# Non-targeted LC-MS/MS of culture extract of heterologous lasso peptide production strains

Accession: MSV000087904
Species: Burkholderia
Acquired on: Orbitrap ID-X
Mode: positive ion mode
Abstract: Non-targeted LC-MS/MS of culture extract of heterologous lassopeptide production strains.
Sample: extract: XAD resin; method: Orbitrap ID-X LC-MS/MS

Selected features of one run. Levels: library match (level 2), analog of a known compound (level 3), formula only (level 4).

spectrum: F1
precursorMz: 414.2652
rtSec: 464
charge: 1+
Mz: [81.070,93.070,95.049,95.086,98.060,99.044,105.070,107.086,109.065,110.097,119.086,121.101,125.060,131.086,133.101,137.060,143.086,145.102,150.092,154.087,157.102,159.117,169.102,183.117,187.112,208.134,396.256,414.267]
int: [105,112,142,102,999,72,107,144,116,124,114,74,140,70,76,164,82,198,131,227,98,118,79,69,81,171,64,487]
label: ["C6H9+","C7H9+","C6H7O+","C7H11+","C5H8NO+","C5H7O2+","C8H9+","C8H11+","C7H9O+","C7H12N+","C9H11+","C9H13+","C7H9O2+","C10H11+",null,"C8H9O2+","C11H11+","C11H13+","C9H12NO+","C8H12NO2+","C12H13+","C12H15+","C13H13+","C14H15+","C13H15O+","C12H18NO2+",null,"precursor"]
Interpretation: The ion is C25H36NO4+.

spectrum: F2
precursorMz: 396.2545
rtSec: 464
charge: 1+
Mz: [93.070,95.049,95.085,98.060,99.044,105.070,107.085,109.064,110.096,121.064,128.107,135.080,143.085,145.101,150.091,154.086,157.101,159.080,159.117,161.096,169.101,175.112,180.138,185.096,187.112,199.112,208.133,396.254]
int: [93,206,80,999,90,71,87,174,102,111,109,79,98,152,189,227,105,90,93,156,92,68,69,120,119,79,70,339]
label: ["C7H9+","C6H7O+","C7H11+","C5H8NO+","C5H7O2+","C8H9+","C8H11+","C7H9O+","C7H12N+","C8H9O+","C7H14NO+","C9H11O+","C11H11+","C11H13+","C9H12NO+","C8H12NO2+","C12H13+","C11H11O+","C12H15+","C11H13O+","C13H13+","C12H15O+","C11H18NO+","C13H13O+","C13H15O+","C14H15O+","C12H18NO2+","precursor"]
Interpretation: Tentative composition C25H34NO3+. May be an in-source fragment.

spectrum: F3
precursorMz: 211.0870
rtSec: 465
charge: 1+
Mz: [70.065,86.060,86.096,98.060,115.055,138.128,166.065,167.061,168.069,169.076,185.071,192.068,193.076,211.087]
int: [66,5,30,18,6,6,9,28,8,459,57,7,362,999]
label: [null,null,null,null,null,null,"C12H8N+ loss of CH3NO","C11H7N2+ loss of C2H4O",null,"C11H9N2+ loss of C2H2O","C11H9N2O+ loss of C2H2",null,"C13H9N2+ loss of H2O","precursor"]
Interpretation: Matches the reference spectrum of 1-acetyl beta carboline. Formula C13H10N2O, ion [M+H]+, structure CC(=O)c1nccc2c1[nH]c1ccccc12. Class: Alkaloids and derivatives / Harmala alkaloids.

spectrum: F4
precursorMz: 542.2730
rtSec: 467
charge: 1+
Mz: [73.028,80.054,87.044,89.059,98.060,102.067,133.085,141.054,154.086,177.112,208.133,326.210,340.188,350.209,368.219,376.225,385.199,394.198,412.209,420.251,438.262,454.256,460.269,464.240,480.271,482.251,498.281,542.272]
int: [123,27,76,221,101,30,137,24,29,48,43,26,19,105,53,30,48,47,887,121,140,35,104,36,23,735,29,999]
label: ["C3H5O2+",null,"C4H7O2+",null,"C5H8NO+",null,null,null,null,null,"C12H18NO2+",null,null,"C21H29NNaO2+","C21H31NNaO3+",null,"C21H30NaO5+","C22H29NNaO4+","C22H31NNaO5+","C25H35NNaO3+","C25H37NNaO4+",null,null,"C26H35NNaO5+ loss of C2H6O3",null,"C26H37NNaO6+ loss of C2H4O2",null,"precursor"]
Interpretation: Ion C28H41NNaO8+, likely [M+Na]+ of C28H41NO8; structure open.

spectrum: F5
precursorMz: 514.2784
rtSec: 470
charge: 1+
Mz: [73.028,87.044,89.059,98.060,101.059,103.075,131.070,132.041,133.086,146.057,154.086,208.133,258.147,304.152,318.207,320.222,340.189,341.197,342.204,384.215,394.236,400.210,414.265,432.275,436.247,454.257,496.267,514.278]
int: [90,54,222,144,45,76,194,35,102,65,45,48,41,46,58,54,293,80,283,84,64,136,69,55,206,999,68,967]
label: ["C3H5O2+","C4H7O2+",null,"C5H8NO+","C5H9O2+","C5H11O2+","C6H11O3+",null,null,"C7H9NNaO+","C8H12NO2+","C12H18NO2+","C14H21NNaO2+","C15H23NNaO4+","C19H28NO3+","C19H30NO3+","C19H27NNaO3+","C18H29O6+","C19H29NNaO3+","C21H31NNaO4+",null,null,"C25H36NO4+","C25H38NO5+ loss of C2H3NaO2",null,"C25H37NNaO5+ loss of C2H4O2","C27H39NNaO6+ loss of H2O","precursor"]
Interpretation: Ion C27H41NNaO7+, likely [M+Na]+ of C27H41NO7; structure open.
Structure candidates for C27H41NO7 [M+Na]+, most likely first: 34% CC(=O)OC(C)C=CC(=O)NC1CC(C)C(CC=C(C)C=CC2CC3(CO3)CC(C)(O)O2)OC1C | 13% CC(=O)OC(C)C=CC(=O)NC1CC(C)C(CC=C(C)C=CC2OC(C)CC3(CO3)C2O)OC1C | 6% CC(=O)OCC=CC(=O)NC1CC(C)C(CC=C(C)C=CC2OC(C)(C)CC3(CO3)C2O)OC1C | 5% CC(=O)OC(C)C=CC(=O)NC1CC(C)C(CC=C(C)C=CC2OCCC3(OC3C)C2O)OC1C | 5% CC(=O)OC(C)C=CC(=O)NC1CCC(CC=C(C)C=CC2OC(C)(C)CC3(CO3)C2O)OC1C | 37% not listed

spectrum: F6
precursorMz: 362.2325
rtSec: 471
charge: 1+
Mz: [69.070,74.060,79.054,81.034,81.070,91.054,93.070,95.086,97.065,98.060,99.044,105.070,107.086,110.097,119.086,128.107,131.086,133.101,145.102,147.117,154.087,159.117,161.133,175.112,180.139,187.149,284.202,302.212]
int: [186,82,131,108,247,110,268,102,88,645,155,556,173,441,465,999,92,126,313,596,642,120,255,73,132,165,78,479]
label: ["C5H9+","C3H8NO+","C6H7+","C5H5O+","C6H9+","C7H7+","C7H9+","C7H11+","C6H9O+","C5H8NO+","C5H7O2+","C8H9+","C8H11+","C7H12N+","C9H11+","C7H14NO+","C10H11+",null,"C11H13+","C11H15+","C8H12NO2+","C12H15+","C12H17+","C12H15O+","C11H18NO+","C14H19+","C19H26NO+ loss of C2H6O3","C19H28NO2+ loss of C2H4O2"]
Interpretation: The ion is C21H32NO4+.

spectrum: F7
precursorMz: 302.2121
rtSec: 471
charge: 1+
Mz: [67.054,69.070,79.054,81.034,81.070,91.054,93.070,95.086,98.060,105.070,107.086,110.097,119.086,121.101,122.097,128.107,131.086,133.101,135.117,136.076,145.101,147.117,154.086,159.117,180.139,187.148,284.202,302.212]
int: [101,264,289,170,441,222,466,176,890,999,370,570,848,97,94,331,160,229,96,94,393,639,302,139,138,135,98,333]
label: ["C5H7+","C5H9+","C6H7+","C5H5O+","C6H9+","C7H7+","C7H9+","C7H11+","C5H8NO+","C8H9+","C8H11+","C7H12N+","C9H11+","C9H13+","C8H12N+","C7H14NO+","C10H11+",null,"C10H15+","C8H10NO+","C11H13+","C11H15+","C8H12NO2+","C12H15+","C11H18NO+","C14H19+","C19H26NO+ loss of H2O","precursor"]
Interpretation: The ion is C19H28NO2+.

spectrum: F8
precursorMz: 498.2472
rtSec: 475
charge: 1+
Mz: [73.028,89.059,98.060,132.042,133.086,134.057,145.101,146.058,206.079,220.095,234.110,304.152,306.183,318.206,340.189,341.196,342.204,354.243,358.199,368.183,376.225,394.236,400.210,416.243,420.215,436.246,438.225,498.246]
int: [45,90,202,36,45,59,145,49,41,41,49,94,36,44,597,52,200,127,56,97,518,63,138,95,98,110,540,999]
label: ["C3H5O2+",null,"C5H8NO+","C6H7NNaO+",null,"C6H9NNaO+","C11H13+","C7H9NNaO+","C9H13NNaO3+","C10H15NNaO3+","C11H17NNaO3+","C15H23NNaO4+","C19H25NNaO+","C19H28NO3+","C19H27NNaO3+","C18H29O6+","C19H29NNaO3+","C23H32NO2+","C19H29NNaO4+","C20H27NNaO4+","C23H31NNaO2+","C23H33NNaO3+","C21H31NNaO5+ loss of C5H6O2","C24H34NO5+ loss of C2H3NaO2","C24H31NNaO4+ loss of C2H6O3","C25H35NNaO4+ loss of CH2O3","C24H33NNaO5+ loss of C2H4O2","precursor"]
Interpretation: The ion is C26H37NNaO7+. Another ion of the same compound would help confirm this.

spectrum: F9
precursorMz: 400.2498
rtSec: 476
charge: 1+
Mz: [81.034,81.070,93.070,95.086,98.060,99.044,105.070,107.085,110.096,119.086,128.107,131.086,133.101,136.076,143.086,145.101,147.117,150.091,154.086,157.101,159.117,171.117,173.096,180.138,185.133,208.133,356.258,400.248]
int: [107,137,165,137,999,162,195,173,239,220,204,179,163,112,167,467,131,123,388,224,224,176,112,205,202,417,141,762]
label: ["C5H5O+","C6H9+","C7H9+","C7H11+","C5H8NO+","C5H7O2+","C8H9+","C8H11+","C7H12N+","C9H11+","C7H14NO+","C10H11+",null,"C8H10NO+","C11H11+","C11H13+","C11H15+","C9H12NO+","C8H12NO2+","C12H13+","C12H15+","C13H15+","C12H13O+","C11H18NO+","C14H17+","C12H18NO2+","C23H34NO2+ loss of CO2","precursor"]
Interpretation: The ion is C24H34NO4+.
Structure candidates for C24H35NO5 [M+H-H2O]+, most likely first: 13% CC(C=CC1CC(C)=CC(=O)O1)=CCC1OC(C)C(NC(=O)C=CC(C)O)CC1C (in silico) | 7% CC(C=C=C1CC2(CCO1)CO2)=CCC1OC(C)C(NC(=O)C=CC(C)O)CC1C | 80% not listed

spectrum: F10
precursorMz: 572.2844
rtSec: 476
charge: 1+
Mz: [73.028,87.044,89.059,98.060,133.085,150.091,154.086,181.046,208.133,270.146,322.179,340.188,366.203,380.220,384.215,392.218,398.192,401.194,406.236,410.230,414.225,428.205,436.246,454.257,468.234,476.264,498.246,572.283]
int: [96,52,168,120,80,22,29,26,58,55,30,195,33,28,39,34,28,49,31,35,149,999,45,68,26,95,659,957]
label: ["C3H5O2+","C4H7O2+","C4H9O2+","C5H8NO+",null,null,null,null,"C12H18NO2+","C15H21NNaO2+",null,"C19H27NNaO3+",null,null,null,null,null,null,null,null,"C22H33NNaO5+","C22H31NNaO6+","C25H35NNaO4+","C25H37NNaO5+",null,null,"C26H37NNaO7+ loss of C3H6O2","precursor"]
Interpretation: Ion C29H43NNaO9+, likely [M+Na]+ of C29H43NO9; structure open. Class: Organooxygen compounds.

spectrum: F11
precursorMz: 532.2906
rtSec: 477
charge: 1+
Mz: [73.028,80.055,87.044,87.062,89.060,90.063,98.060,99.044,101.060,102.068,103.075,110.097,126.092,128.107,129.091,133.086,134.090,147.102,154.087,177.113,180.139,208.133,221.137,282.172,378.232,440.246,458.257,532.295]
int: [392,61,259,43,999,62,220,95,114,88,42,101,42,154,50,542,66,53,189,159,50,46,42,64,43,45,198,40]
label: ["C3H5O2+",null,"C4H7O2+",null,null,null,"C5H8NO+","C5H7O2+","C5H9O2+",null,"C5H11O2+","C7H12N+","C7H12NO+","C7H14NO+","C7H13O2+",null,null,"C7H15O3+","C8H12NO2+",null,"C11H18NO+","C12H18NO2+",null,null,null,null,null,"precursor"]
Interpretation: The ion is C29H42NO8+. Another ion of the same compound would help confirm this.

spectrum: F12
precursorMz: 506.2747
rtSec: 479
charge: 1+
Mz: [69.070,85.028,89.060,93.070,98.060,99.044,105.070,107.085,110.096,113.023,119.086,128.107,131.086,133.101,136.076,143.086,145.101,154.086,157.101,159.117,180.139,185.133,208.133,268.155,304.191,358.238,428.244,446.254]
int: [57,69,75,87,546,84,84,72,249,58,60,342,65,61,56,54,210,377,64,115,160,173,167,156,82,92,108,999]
label: ["C5H9+","C4H5O2+",null,"C7H9+","C5H8NO+","C5H7O2+","C8H9+","C8H11+","C7H12N+","C5H5O3+","C9H11+","C7H14NO+","C10H11+",null,"C8H10NO+","C11H11+","C11H13+","C8H12NO2+","C12H13+","C12H15+","C11H18NO+","C14H17+","C12H18NO2+","C14H22NO4+","C18H26NO3+","C22H32NO3+","C25H34NO5+ loss of C2H6O3","C25H36NO6+ loss of C2H4O2"]
Interpretation: Ion C27H40NO8+, likely [M+H]+ of C27H39NO8; structure open.

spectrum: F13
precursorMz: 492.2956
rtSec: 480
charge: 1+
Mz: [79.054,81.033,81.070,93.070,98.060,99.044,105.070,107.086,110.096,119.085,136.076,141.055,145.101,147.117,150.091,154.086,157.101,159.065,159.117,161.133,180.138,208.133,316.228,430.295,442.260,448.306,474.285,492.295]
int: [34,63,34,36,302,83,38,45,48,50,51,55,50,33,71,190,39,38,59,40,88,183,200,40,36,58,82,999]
label: ["C6H7+","C5H5O+","C6H9+","C7H9+","C5H8NO+","C5H7O2+","C8H9+","C8H11+","C7H12N+","C9H11+","C8H10NO+","C7H9O3+","C11H13+","C11H15+","C9H12NO+","C8H12NO2+","C12H13+","C7H11O4+","C12H15+","C12H17+","C11H18NO+","C12H18NO2+","C20H30NO2+","C26H40NO4+ loss of CH2O3","C26H36NO5+ loss of CH6O2","C26H42NO5+ loss of CO2","C27H40NO6+ loss of H2O","precursor"]
Interpretation: The ion is C27H42NO7+. May be an in-source fragment.

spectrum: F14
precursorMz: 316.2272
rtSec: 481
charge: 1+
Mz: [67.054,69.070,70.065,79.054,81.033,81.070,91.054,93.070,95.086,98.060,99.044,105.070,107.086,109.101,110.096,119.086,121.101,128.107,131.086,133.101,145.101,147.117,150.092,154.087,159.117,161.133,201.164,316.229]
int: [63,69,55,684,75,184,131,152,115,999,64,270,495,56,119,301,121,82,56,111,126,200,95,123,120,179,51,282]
label: ["C5H7+","C5H9+","C4H8N+","C6H7+","C5H5O+","C6H9+","C7H7+","C7H9+","C7H11+","C5H8NO+","C5H7O2+","C8H9+","C8H11+","C8H13+","C7H12N+","C9H11+","C9H13+","C7H14NO+","C10H11+",null,"C11H13+","C11H15+","C9H12NO+","C8H12NO2+","C12H15+","C12H17+","C15H21+","precursor"]
Interpretation: The ion is C20H30NO2+. May be an in-source fragment. May be an in-source fragment of F13.

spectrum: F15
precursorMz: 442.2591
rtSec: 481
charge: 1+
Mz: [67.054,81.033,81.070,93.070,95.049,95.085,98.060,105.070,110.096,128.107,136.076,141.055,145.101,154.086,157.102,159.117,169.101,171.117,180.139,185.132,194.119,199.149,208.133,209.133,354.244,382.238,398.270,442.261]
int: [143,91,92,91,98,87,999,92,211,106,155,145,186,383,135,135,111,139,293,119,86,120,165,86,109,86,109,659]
label: ["C5H7+","C5H5O+","C6H9+","C7H9+","C6H7O+","C7H11+","C5H8NO+","C8H9+","C7H12N+","C7H14NO+","C8H10NO+","C7H9O3+","C11H13+","C8H12NO2+","C12H13+","C12H15+","C13H13+","C13H15+","C11H18NO+","C14H17+",null,"C15H19+","C12H18NO2+","C16H17+","C23H32NO2+ loss of C3H4O3","C24H32NO3+ loss of C2H4O2","C25H36NO3+ loss of CO2","precursor"]
Interpretation: The ion is C26H36NO5+. May be an in-source fragment.

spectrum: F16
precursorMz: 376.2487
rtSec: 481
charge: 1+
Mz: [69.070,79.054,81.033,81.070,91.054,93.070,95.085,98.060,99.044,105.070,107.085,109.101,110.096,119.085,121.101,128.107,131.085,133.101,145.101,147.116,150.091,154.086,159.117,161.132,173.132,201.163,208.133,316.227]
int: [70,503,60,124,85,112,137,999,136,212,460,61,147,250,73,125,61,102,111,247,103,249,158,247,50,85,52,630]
label: ["C5H9+","C6H7+","C5H5O+","C6H9+","C7H7+","C7H9+","C7H11+","C5H8NO+","C5H7O2+","C8H9+","C8H11+","C8H13+","C7H12N+","C9H11+","C9H13+","C7H14NO+","C10H11+",null,"C11H13+","C11H15+","C9H12NO+","C8H12NO2+","C12H15+","C12H17+","C13H17+","C15H21+","C12H18NO2+","C20H30NO2+ loss of C2H4O2"]
Interpretation: The ion is C22H34NO4+.

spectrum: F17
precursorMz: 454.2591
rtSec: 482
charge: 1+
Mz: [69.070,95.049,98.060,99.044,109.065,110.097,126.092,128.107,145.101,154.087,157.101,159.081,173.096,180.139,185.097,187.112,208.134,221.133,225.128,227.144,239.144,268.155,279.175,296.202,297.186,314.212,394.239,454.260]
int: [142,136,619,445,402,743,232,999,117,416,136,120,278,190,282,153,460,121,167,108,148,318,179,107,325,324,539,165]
label: ["C5H9+","C6H7O+","C5H8NO+","C5H7O2+","C7H9O+","C7H12N+","C7H12NO+","C7H14NO+","C11H13+","C8H12NO2+","C12H13+","C11H11O+","C12H13O+","C11H18NO+","C13H13O+","C13H15O+","C12H18NO2+","C17H17+","C16H17O+","C16H19O+","C17H19O+","C14H22NO4+","C20H23O+","C20H26NO+","C20H25O2+","C20H28NO2+","C25H32NO3+ loss of C2H4O2","precursor"]
Interpretation: The ion is C27H36NO5+.

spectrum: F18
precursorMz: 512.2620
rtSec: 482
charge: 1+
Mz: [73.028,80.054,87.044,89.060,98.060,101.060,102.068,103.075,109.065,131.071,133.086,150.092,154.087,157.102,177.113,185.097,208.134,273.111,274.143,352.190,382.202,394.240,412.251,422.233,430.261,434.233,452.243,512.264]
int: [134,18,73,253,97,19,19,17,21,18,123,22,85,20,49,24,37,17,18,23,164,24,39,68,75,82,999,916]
label: ["C3H5O2+",null,"C4H7O2+",null,"C5H8NO+",null,null,null,null,null,null,null,"C8H12NO2+",null,null,null,null,null,null,null,"C23H28NO4+",null,null,"C26H32NO4+ loss of CH7NaO3",null,"C27H32NO4+ loss of H7NaO3","C27H34NO5+ loss of H5NaO2","precursor"]
Interpretation: Ion C27H39NNaO7+, likely [M+Na]+ of C27H39NO7; structure open.
Structure candidates for C27H39NO7 [M+Na]+, most likely first: 21% C=C1CC2(CO2)C(O)C(C=CC(C)=CCC2OC(C)C(NC(=O)C=CC(C)OC(C)=O)CC2C)O1 | 4% CC(=O)OC(C)C=CC(=O)NC1CCC(CC=C(C)C=CC2OC3(CC3)CC3(CO3)C2O)OC1C | 3% CC(=O)OC(C)C=CC(=O)NC1CC(C)C(C(O)C=C(C)C=CC2CC3(C=C(C)O2)CO3)OC1C (in silico) | 3% CC(=O)OC(C)C=CC(=O)NC1CC(C)C(CC=C(C)C=CC2CC3(CO3)CC3(CO3)O2)OC1C (in silico) | 69% not listed

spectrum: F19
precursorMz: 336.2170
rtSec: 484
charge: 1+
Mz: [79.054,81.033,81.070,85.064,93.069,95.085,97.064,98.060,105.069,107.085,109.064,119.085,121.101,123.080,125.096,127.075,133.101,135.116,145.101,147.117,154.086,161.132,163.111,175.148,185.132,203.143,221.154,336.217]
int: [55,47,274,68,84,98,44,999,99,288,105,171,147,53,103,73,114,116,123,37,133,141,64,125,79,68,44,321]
label: ["C6H7+","C5H5O+","C6H9+","C5H9O+","C7H9+","C7H11+","C6H9O+","C5H8NO+","C8H9+","C8H11+","C7H9O+","C9H11+","C9H13+","C8H11O+","C8H13O+","C7H11O2+",null,"C10H15+","C11H13+",null,"C8H12NO2+","C12H17+","C11H15O+","C13H19+","C14H17+","C14H19O+","C14H21O2+","precursor"]
Interpretation: The ion is C19H30NO4+.

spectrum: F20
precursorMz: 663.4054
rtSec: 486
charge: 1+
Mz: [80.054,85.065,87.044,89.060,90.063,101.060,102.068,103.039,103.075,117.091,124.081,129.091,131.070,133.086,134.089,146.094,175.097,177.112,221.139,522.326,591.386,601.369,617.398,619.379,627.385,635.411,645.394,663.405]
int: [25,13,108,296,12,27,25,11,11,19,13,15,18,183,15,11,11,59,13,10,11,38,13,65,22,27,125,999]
label: [null,"C5H9O+","C4H7O2+",null,null,"C5H9O2+",null,null,null,"C6H13O2+",null,"C7H13O2+","C6H11O3+",null,null,null,null,null,null,null,null,null,"C30H54N6NaO6+ loss of CH2O2",null,null,"C30H56N6NaO7+ loss of CO","C31H54N6NaO7+ loss of H2O","precursor"]
Interpretation: Ion C31H56N6NaO8+, likely [M+Na]+ of C31H56N6O8; structure open. Class: Carboxylic acids and derivatives. Another ion of the same compound would help confirm this.

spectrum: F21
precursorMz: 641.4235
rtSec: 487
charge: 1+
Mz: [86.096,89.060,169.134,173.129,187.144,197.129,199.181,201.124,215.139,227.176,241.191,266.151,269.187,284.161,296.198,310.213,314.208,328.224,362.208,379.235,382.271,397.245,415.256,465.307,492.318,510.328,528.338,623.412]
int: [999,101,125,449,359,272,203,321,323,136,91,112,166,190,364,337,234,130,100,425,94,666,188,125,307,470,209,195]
label: ["C5H12N+",null,"C9H17N2O+","C8H17N2O2+","C9H19N2O2+","C10H17N2O2+","C11H23N2O+","C9H17N2O3+","C10H19N2O3+","C12H23N2O2+","C13H25N2O2+","C13H20N3O3+","C14H25N2O3+","C13H22N3O4+","C15H26N3O3+","C16H28N3O3+","C15H28N3O4+","C16H30N3O4+","C19H28N3O4+","C19H31N4O4+","C20H36N3O4+","C19H33N4O5+","C19H35N4O6+","C24H41N4O5+","C25H42N5O5+","C25H44N5O6+","C25H46N5O7+","C31H55N6O7+ loss of H2O"]
Interpretation: Ion C31H57N6O8+, likely [M+H]+ of C31H56N6O8; structure open. Class: Carboxylic acids and derivatives.

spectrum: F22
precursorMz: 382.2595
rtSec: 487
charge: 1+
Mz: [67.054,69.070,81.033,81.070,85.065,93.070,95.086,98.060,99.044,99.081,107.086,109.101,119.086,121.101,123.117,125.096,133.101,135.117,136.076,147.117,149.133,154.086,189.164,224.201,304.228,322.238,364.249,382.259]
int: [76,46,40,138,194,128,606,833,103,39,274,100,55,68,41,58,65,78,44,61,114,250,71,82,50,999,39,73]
label: ["C5H7+","C5H9+","C5H5O+","C6H9+","C5H9O+","C7H9+","C7H11+","C5H8NO+","C5H7O2+",null,"C8H11+","C8H13+","C9H11+","C9H13+","C9H15+","C8H13O+",null,"C10H15+","C8H10NO+","C11H15+","C11H17+","C8H12NO2+","C14H21+","C14H26NO+","C19H30NO2+ loss of C2H6O3","C19H32NO3+ loss of C2H4O2",null,"precursor"]
Interpretation: Ion C21H36NO5+, likely [M+H]+ of C21H35NO5; structure open.
